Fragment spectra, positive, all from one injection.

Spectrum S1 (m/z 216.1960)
86.060:6[C4H8NO+] 100.076:17[C5H10NO+] 157.026:4 198.185:100[C12H24NO+ (loss of H2O)] 199.188:8 216.196:35[C12H26NO2+ (precursor)]
-> C12H26NO2+; most likely C12H25NO2 as [M+H]+. No structure assigned. Confidence 0.98. Observed at 3.2 min.

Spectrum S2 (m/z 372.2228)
73.029:63[C3H5O2+] 89.060:100[C4H9O2+] 133.086:61[C6H13O3+] 177.113:16[C8H17O4+] 239.149:3 327.201:29[C14H31O8+ (loss of CH3NO)] 355.197:7[C15H31O9+ (loss of NH3)]
-> C15H34NO9+; most likely C15H30O9 as [M+NH4]+. No structure assigned. Class: Carboxylic acids and derivatives. Confidence 0.99. Observed at 2.6 min.
Candidates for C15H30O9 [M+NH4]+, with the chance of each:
0.22 O=COCCOCCOCCOCCOCCOCCOCCO (in silico)
0.05 O=C(O)CCOCCOCCOCCOCCOCCOCCO
0.73 none of these

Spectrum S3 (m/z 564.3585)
87.044:10[C4H7O2+] 89.060:100[C4H9O2+] 131.070:4[C6H11O3+] 133.086:64[C6H13O3+] 177.112:18[C8H17O4+] 447.347:3 503.306:5[C22H47O12+ (loss of C2H7NO)]
-> Level 3: C24H50O13 | [M+NH4]+ | dodecaethylene glycol or isomer | OCCOCCOCCOCCOCCOCCOCCOCCOCCOCCOCCOCCO. Observed at 2.8 min.

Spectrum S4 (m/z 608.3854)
87.044:13[C4H7O2+] 89.060:100[C4H9O2+] 131.070:4 133.086:74[C6H13O3+] 177.112:21[C8H17O4+]
-> Level 3: C26H54O14 | [M+NH4]+ | HO-PEG13-OH or isomer | OCCOCCOCCOCCOCCOCCOCCOCCOCCOCCOCCOCCOCCO. Observed at 2.8 min.

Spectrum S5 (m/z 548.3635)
87.044:8[C4H7O2+] 89.060:100[C4H9O2+] 131.070:4 133.086:67[C6H13O3+] 177.112:20[C8H17O4+] 503.306:6[C22H47O12+ (loss of C2H7N)] 548.364:4[C24H54NO12+ (precursor)]
-> C24H54NO12+; most likely C24H50O12 as [M+NH4]+. No structure assigned. Class: Organooxygen compounds. Confidence 0.95. Observed at 2.7 min.
Candidates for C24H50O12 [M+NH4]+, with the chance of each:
0.13 CCOCCOCCOCCOCCOCCOCCOCCOCCOCCOCCOCCO (in silico)
0.87 none of these

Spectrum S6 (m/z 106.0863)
56.965:15 60.045:7[C2H6NO+ (loss of C2H6O)] 70.065:76[C4H8N+ (loss of 2 H2O)] 75.010:6 84.015:31 88.076:100[C4H10NO+ (loss of H2O)] 93.020:18 106.086:78[C4H12NO2+ (precursor)]
-> The ion is C4H12NO2+. Possibly formed in the source. Confidence 0.97. Observed at 0.3 min.

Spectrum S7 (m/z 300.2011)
89.060:100[C4H9O2+] 133.086:50[C6H13O3+] 177.113:14 283.174:31
-> Hexaethylene glycol, OCCOCCOCCOCCOCCOCCO or a close isomer (C12H26O7, [M+NH4]+). Class: Organooxygen compounds. Confidence 0.94. Observed at 1.1 min.
Candidates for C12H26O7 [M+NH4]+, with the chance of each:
0.47 Hexaethylene glycol, OCCOCCOCCOCCOCCOCCO
0.53 none of these

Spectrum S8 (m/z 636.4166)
87.044:13[C4H7O2+] 89.060:100[C4H9O2+] 131.070:4[C6H11O3+] 133.086:61[C6H13O3+] 177.112:17[C8H17O4+]
-> C28H62NO14+; most likely C28H58O14 as [M+NH4]+. No structure assigned. Class: Organooxygen compounds. Confidence 0.94. Observed at 2.9 min.
Candidates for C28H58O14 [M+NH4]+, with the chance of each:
0.19 CCOCCOCCOCCOCCOCCOCCOCCOCCOCCOCCOCCOCCOCCO
0.13 OCCOCCOCCOCCOCCOCCOCCCCOCCOCCOCCOCCOCCOCCO (in silico)
0.68 none of these

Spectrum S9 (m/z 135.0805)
71.029:8 91.001:4 91.054:10[C7H7+ (loss of C2H4O)] 91.929:3 107.049:100[C7H7O+ (loss of C2H4)] 107.086:4[C8H11+ (loss of CO)] 135.080:11[C9H11O+ (precursor)]
-> The ion is C9H11O+. Confidence 1.00. Observed at 3.9 min.

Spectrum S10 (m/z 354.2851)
59.050:100[C3H7O+] 117.091:53[C6H13O2+] 175.133:8[C9H19O3+] 184.876:5 249.767:5 263.794:5 302.003:5 308.901:8 309.226:24
-> C17H40NO6+; most likely C17H36O6 as [M+NH4]+. No structure assigned. Class: Organooxygen compounds. Confidence 0.97. Observed at 3.1 min.
Candidates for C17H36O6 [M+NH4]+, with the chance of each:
0.46 CCOCC(C)OCC(C)OCC(C)OCC(C)OCC(C)O
0.29 CCOC(C)COC(C)COC(C)COC(C)COC(C)CO
0.25 none of these

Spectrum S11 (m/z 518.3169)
87.044:25[C4H7O2+] 89.060:77[C4H9O2+] 103.039:100[C4H7O3+] 131.070:13[C6H11O3+] 133.086:66[C6H13O3+] 147.065:11[C6H11O4+] 177.112:27[C8H17O4+] 191.092:11[C8H15O5+] 207.123:3 235.118:9[C10H19O6+] 447.345:3 448.348:3 473.260:14[C20H41O12+ (loss of C2H7N)] 492.407:3 518.315:11[C22H48NO12+ (precursor)]
-> C22H48NO12+; most likely C22H44O12 as [M+NH4]+. No structure assigned. Class: Carboxylic acids and derivatives. Confidence 0.93. Observed at 2.7 min.
Candidates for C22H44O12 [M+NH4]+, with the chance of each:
0.20 CCOC(=O)COCCOCCOCCOCCOCCOCCOCCOCCOCCO (in silico)
0.03 COC(=O)CCOCCOCCOCCOCCOCCOCCOCCOCCOCCO
0.77 none of these

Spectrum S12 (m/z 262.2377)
56.050:5[C3H6N+] 58.066:4[C3H8N+] 71.086:3[C5H11+] 74.060:8[C3H8NO+] 86.060:3[C4H8NO+] 88.076:10[C4H10NO+] 90.977:1 91.054:2[C7H7+] 118.086:5[C5H12NO2+] 122.081:8[C4H12NO3+] 203.125:6 214.217:43[C13H28NO+ (loss of CH4O2)] 215.220:3 262.238:100[C14H32NO3+ (precursor)]
-> The ion is C14H32NO3+. Confidence 0.98. Observed at 3.9 min.

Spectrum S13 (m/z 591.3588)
87.044:14[C4H7O2+] 89.060:100[C4H9O2+ (*CCOCCO)] 131.070:3[C6H11O3+] 133.086:50[C6H13O3+ (*CCOCCOCCO)] 177.112:10[C8H17O4+ (*CCOCCOCCOCCO)] 447.348:3
-> Neutral formula C26H54O14 ([M+H]+); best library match HO-PEG13-OH, SMILES OCCOCCOCCOCCOCCOCCOCCOCCOCCOCCOCCOCCOCCO. Observed at 2.9 min.

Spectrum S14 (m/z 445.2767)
57.034:7[C3H5O+] 65.057:6 68.916:9 69.058:7 73.875:6 88.945:8 91.975:7 108.087:6 149.024:61[C8H5O3+] 325.222:8[C15H33O7+] 357.928:8 422.484:8 445.279:100[C21H42NaO8+ (precursor)]
-> C21H42NaO8+; most likely C21H42O8 as [M+Na]+. No structure assigned. Class: Organooxygen compounds. Another ion of the same compound would help confirm this. Confidence 0.93. Observed at 3.9 min.

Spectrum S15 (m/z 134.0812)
56.965:13 70.065:55[C4H8N+ (loss of CH2O2 + H2O)] 72.045:39[C3H6NO+ (loss of C2H6O2)] 74.938:11 75.936:4 84.960:12 86.097:8 88.076:100[C4H10NO+ (loss of CH2O2)] 91.023:9 92.948:8 93.070:4 93.946:4 97.008:28 106.086:91[C4H12NO2+ (loss of CO)] 115.964:16 116.071:64[C5H10NO2+ (loss of H2O)] 116.962:7 134.081:9[C5H12NO3+ (precursor)]
-> N,N-Bis(2-hydroxyethyl)formamide, O=CN(CCO)CCO or a close isomer (C5H11NO3, [M+H]+). Class: Carboxylic acids and derivatives. Confidence 0.94. Observed at 0.3 min.
Candidates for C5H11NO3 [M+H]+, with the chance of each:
0.29 N,N-Bis(2-hydroxyethyl)formamide, O=CN(CCO)CCO
0.71 none of these

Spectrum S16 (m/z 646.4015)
89.060:25[C4H9O2+] 97.101:6[C7H13+] 125.096:7[C8H13O+] 133.086:14[C6H13O3+] 177.112:3 197.117:3 215.128:100[C11H19O4+] 216.131:6 259.154:15[C13H23O5+] 303.180:11[C15H27O6+] 347.207:4[C17H31O7+]
-> C29H60NO14+; most likely C29H56O14 as [M+NH4]+. No structure assigned. Confidence 0.99. Observed at 3.8 min.
Candidates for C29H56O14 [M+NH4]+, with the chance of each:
0.16 O=C(O)CCCCCCCC(=O)OCCOCCOCCOCCOCCOCCOCCOCCOCCOCCO (in silico)
0.84 none of these

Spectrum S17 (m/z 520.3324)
87.044:8[C4H7O2+] 89.060:100[C4H9O2+ (*CCOCCO)] 133.086:66[C6H13O3+ (*CCOCCOCCO)] 177.112:17[C8H17O4+ (*CCOCCOCCOCCO)] 459.280:9
-> [M+NH4]+, C22H46O12, OCCOCCOCCOCCOCCOCCOCCOCCOCCOCCOCCO, undecaethylene glycol [level 2] Regioisomers cannot be ruled out by MS2. Belongs to Organic oxygen compounds > Organooxygen compounds. Observed at 2.6 min.

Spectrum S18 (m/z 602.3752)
89.060:20[C4H9O2+] 97.102:6[C7H13+] 125.096:7[C8H13O+] 133.086:12[C6H13O3+] 197.118:3 215.128:100[C11H19O4+] 216.131:8 259.154:14[C13H23O5+] 303.180:9[C15H27O6+] 347.208:4
-> C27H56NO13+; most likely C27H52O13 as [M+NH4]+. No structure assigned. Confidence 0.98. Observed at 3.8 min.
Candidates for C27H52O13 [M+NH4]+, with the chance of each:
0.15 O=C(O)CCCCCCCC(=O)OCCOCCOCCOCCOCCOCCOCCOCCOCCO (in silico)
0.07 O=C(CCCCCCCC(=O)OCCOCCOCCOCCOCCO)OCCOCCOCCOCCO (in silico)
0.78 none of these

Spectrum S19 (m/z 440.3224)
57.034:5[C3H5O+] 59.050:100[C3H7O+] 97.065:6[C6H9O+] 115.075:63[C6H11O2+] 117.091:32[C6H13O2+] 118.095:4 161.132:4[C12H17+] 173.117:5[C9H17O3+] 182.217:4 229.144:10[C12H21O4+] 243.106:10 245.753:5 339.064:5 379.887:5
-> C21H46NO8+; most likely C21H42O8 as [M+NH4]+. No structure assigned. Class: Organooxygen compounds. Confidence 0.97. Observed at 3.9 min.
Candidates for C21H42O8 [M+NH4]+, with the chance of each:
0.10 CC(O)COC(C)COC(C)COC(C)COC(C)COC(C)COCC1CO1 (in silico)
0.03 CC(=O)COC(C)COC(C)COC(C)COC(C)COC(C)COC(C)CO (in silico)
0.87 none of these

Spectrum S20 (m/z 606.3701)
87.044:27[C4H7O2+] 89.060:88[C4H9O2+] 103.039:100[C4H7O3+] 131.070:7[C6H11O3+] 133.086:65[C6H13O3+] 147.065:6[C6H11O4+] 177.113:14[C8H17O4+] 221.142:5 235.118:5[C10H19O6+] 237.811:4 606.368:5[C26H56NO14+ (precursor)]
-> C26H56NO14+; most likely C26H52O14 as [M+NH4]+. No structure assigned. Confidence 0.98. Observed at 2.9 min.
Candidates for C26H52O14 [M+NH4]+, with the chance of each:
0.11 CCOC(=O)COCCOCCOCCOCCOCCOCCOCCOCCOCCOCCOCCO (in silico)
0.06 COC(=O)CCOCCOCCOCCOCCOCCOCCOCCOCCOCCOCCOCCO
0.83 none of these

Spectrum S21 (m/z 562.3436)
87.044:25[C4H7O2+] 89.060:82[C4H9O2+] 103.039:100[C4H7O3+] 103.075:3 131.070:12[C6H11O3+] 133.086:71[C6H13O3+] 147.065:10[C6H11O4+] 175.098:4 177.112:21[C8H17O4+] 191.092:6[C8H15O5+] 235.117:6[C10H19O6+] 492.408:3 517.284:4 562.339:6[C24H52NO13+ (precursor)]
-> C24H52NO13+; most likely C24H48O13 as [M+NH4]+. No structure assigned. Class: Carboxylic acids and derivatives. Confidence 0.99. Observed at 2.8 min.
Candidates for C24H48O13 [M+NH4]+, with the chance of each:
0.19 CCOC(=O)COCCOCCOCCOCCOCCOCCOCCOCCOCCOCCO (in silico)
0.03 COC(=O)CCOCCOCCOCCOCCOCCOCCOCCOCCOCCOCCO
0.78 none of these

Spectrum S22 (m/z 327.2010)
89.060:100[C4H9O2+] 90.966:5 133.086:44[C6H13O3+] 207.968:6 247.225:6 283.173:14
-> heptaethylene glycol, OCCOCCOCCOCCOCCOCCOCCO or a close isomer (C14H30O8, [M+H]+). Class: Organooxygen compounds. Confidence 0.94. Observed at 1.7 min.
Candidates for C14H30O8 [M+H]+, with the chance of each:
0.48 heptaethylene glycol, OCCOCCOCCOCCOCCOCCOCCO
0.52 none of these

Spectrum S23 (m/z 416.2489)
73.029:80[C3H5O2+] 89.060:100[C4H9O2+] 90.063:4 133.086:62[C6H13O3+] 177.112:19[C8H17O4+] 205.107:4[C9H17O5+] 371.228:14[C16H35O9+ (loss of CH3NO)]
-> C17H38NO10+; most likely C17H34O10 as [M+NH4]+. No structure assigned. Class: Carboxylic acids and derivatives. Confidence 0.90. Observed at 2.7 min.
Candidates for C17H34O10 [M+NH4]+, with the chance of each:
0.21 O=COCCOCCOCCOCCOCCOCCOCCOCCO (in silico)
0.79 none of these

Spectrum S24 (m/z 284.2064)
89.060:100[C4H9O2+] 133.086:77[C6H13O3+] 151.097:6[C6H15O4+] 177.113:12 239.149:96[C10H23O6+ (loss of C2H7N)] 240.152:6
-> C12H30NO6+; most likely C12H26O6 as [M+NH4]+. No structure assigned. Class: Organooxygen compounds. Confidence 0.92. Observed at 0.8 min.
Candidates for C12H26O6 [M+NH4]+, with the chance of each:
0.40 3,6,9,12,15-Pentaoxaheptadecan-1-ol, CCOCCOCCOCCOCCOCCO
0.60 none of these

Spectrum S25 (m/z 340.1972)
59.050:5[C3H7O+] 80.948:5 87.044:29[C4H7O2+] 89.060:38[C4H9O2+] 101.082:5 103.039:100[C4H7O3+] 103.075:5[C5H11O2+] 131.070:7[C6H11O3+] 133.086:29[C6H13O3+] 147.065:9[C6H11O4+] 340.197:13[C14H30NO8+ (precursor)]
-> The ion is C14H30NO8+. Confidence 0.99. Observed at 2.6 min.
Candidates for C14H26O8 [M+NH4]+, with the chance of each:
0.13 1,4,7,10,13,16,19-heptaoxacyclohenicosan-2-one, O=C1COCCOCCOCCOCCOCCOCCO1
0.05 C=COCCOCCOCCOCCOCCOCC(=O)O
0.03 CC(C)(C)OC(=O)COCCOCCOCCOCC(=O)O
0.79 none of these

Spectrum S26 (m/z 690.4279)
87.044:3 89.060:27[C4H9O2+] 97.101:4 125.096:6[C8H13O+] 133.086:15[C6H13O3+] 177.112:4[C8H17O4+] 197.118:3 215.128:100[C11H19O4+] 216.132:7 259.154:16[C13H23O5+] 303.180:12[C15H27O6+] 347.207:5[C17H31O7+]
-> C31H64NO15+; most likely C31H60O15 as [M+NH4]+. No structure assigned. Confidence 0.98. Observed at 3.9 min.
Candidates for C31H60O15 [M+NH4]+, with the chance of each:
0.20 O=C(O)CCCCCCCC(=O)OCCOCCOCCOCCOCCOCCOCCOCCOCCOCCOCCO (in silico)
0.80 none of these

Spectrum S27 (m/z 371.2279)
58.916:4 87.044:14[C4H7O2+] 89.060:100[C4H9O2+] 89.091:6 103.039:13[C4H7O3+] 114.034:6 133.086:59[C6H13O3+] 168.959:6 177.112:11[C8H17O4+] 210.825:8 327.202:7[C14H31O8+ (loss of C2H4O)] 329.106:7
-> Octaethylene glycol, OCCOCCOCCOCCOCCOCCOCCOCCO or a close isomer (C16H34O9, [M+H]+). Confidence 0.90. Observed at 2.3 min.
Candidates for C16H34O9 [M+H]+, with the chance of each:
0.45 Octaethylene glycol, OCCOCCOCCOCCOCCOCCOCCOCCO
0.55 none of these

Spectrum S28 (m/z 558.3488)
89.060:17[C4H9O2+] 97.101:5[C7H13+] 125.096:6[C8H13O+] 133.086:9[C6H13O3+] 215.128:100[C11H19O4+] 216.132:7 259.154:13[C13H23O5+] 303.180:8[C15H27O6+] 347.205:4
-> C25H52NO12+; most likely C25H48O12 as [M+NH4]+. No structure assigned. Confidence 1.00. Observed at 3.8 min.
Candidates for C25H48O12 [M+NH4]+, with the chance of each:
0.13 O=C(O)CCCCCCCC(=O)OCCOCCOCCOCCOCCOCCOCCOCCO (in silico)
0.09 O=C(CCCCCCCC(=O)OCCOCCOCCOCCO)OCCOCCOCCOCCO (in silico)
0.78 none of these

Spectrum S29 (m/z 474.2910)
87.044:23[C4H7O2+] 89.060:74[C4H9O2+] 103.039:100[C4H7O3+] 131.070:13[C6H11O3+] 133.086:67[C6H13O3+] 147.065:15[C6H11O4+] 175.097:8[C8H15O4+] 177.112:22[C8H17O4+] 191.091:9[C8H15O5+] 207.123:3 235.118:11[C10H19O6+] 429.233:22[C18H37O11+ (loss of C2H7N)] 447.346:4 474.292:12[C20H44NO11+ (precursor)]
-> C20H44NO11+; most likely C20H40O11 as [M+NH4]+. No structure assigned. Confidence 0.98. Observed at 2.6 min.
Candidates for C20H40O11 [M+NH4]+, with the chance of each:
0.19 CCOC(=O)COCCOCCOCCOCCOCCOCCOCCOCCO (in silico)
0.81 none of these

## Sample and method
Species named by the depositors: Homo sapiens
Instrument: Q Exactive
Preparation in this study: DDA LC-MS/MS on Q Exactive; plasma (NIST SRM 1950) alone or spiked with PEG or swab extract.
Study design: Evaluation dataset for a computational Kendrick mass filter that removes oligomer (polymer) ions from mass spectra. Runs include plasma reference material, plasma spiked with polyethylene glycol or swab extract, and the polymer and swab extract alone.
Sample: method: DDA, Q Exactive
Study: KendrickMassFilter EvaluationDataset PUBLIC
